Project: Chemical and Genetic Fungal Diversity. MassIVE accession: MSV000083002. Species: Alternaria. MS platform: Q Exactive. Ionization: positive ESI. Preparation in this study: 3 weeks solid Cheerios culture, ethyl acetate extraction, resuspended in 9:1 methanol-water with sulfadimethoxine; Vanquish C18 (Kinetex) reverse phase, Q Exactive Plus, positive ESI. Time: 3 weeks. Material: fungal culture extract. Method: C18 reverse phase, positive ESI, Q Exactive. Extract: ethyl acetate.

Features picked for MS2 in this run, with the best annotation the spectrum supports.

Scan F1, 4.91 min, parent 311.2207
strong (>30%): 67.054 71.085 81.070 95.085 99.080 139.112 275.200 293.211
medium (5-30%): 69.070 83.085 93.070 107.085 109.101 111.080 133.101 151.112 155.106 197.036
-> Assigned ions: 293.211 C18H29O3+, 99.080 C6H11O+, 95.085 C7H11+, 71.085 C5H11+. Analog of FA 18:3;O; mass difference +15.9949, +O. That gives C18H30O4 ([M+H]+). Reads as an extra oxygen (hydroxylated or oxidized form). The formula is firmer than the structure.

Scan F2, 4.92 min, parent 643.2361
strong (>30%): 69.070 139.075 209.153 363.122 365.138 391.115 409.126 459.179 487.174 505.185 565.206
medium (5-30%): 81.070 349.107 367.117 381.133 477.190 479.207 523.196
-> Assigned ions: 505.185 C29H29O8+, 409.126 C23H21O7+, 391.115 C23H19O6+, 365.138 C22H21O5+, 363.122 C22H19O5+, 209.153 C13H21O2+. Likely formula C33H38O13 ([M+H]+, ion C33H39O13+). Confidence 0.94.

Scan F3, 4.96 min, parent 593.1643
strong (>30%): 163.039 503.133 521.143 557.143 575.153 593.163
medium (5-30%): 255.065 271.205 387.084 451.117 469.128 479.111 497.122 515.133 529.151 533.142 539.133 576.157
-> Fragment formulas: 575.153 C31H27O11+, 521.143 C28H25O10+, 163.039 C9H7O3+. Likely formula C31H28O12 ([M+H]+, ion C31H29O12+). Confidence 0.94.

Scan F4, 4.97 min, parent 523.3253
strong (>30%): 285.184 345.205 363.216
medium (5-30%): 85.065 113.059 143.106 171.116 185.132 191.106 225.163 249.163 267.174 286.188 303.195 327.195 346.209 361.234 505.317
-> Fragment formulas: 345.205 C21H29O4+, 285.184 C19H25O2+. Likely formula C29H46O8 ([M+H]+, ion C29H47O8+). Confidence 0.99.

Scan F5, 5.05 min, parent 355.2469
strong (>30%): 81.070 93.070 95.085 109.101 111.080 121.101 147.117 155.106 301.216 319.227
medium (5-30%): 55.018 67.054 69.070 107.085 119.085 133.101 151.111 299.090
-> Assigned ions: 301.216 C20H29O2+, 111.080 C7H11O+, 109.101 C8H13+. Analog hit: FA 18:2;O3 | [M+H-H2O]+ | delta +44.0262 | +C2H4O. That gives C20H35O5+. The scaffold is a hypothesis.

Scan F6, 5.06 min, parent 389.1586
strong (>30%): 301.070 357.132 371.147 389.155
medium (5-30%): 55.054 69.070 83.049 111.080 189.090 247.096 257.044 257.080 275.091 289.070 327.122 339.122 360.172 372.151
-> The ion is C21H25O7+. Confidence 0.98.

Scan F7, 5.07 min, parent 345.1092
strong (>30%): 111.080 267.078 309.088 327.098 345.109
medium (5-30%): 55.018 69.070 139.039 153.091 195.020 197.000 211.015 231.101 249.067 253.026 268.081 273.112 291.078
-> Peaks explained: 309.088 C16H18ClO4+, 267.078 C14H16ClO3+, 111.080 C7H11O+. Likely formula C16H21ClO6 ([M+H]+, ion C16H22ClO6+). Confidence 0.94.

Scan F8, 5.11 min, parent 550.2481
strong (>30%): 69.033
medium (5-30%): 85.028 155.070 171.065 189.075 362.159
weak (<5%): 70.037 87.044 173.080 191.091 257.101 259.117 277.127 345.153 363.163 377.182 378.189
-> Fragments: 189.075 C8H13O5+, 155.070 C8H11O3+, 69.033 C4H5O+. Likely formula C24H36O13 ([M+NH4]+, ion C24H40NO13+). Confidence 0.96.
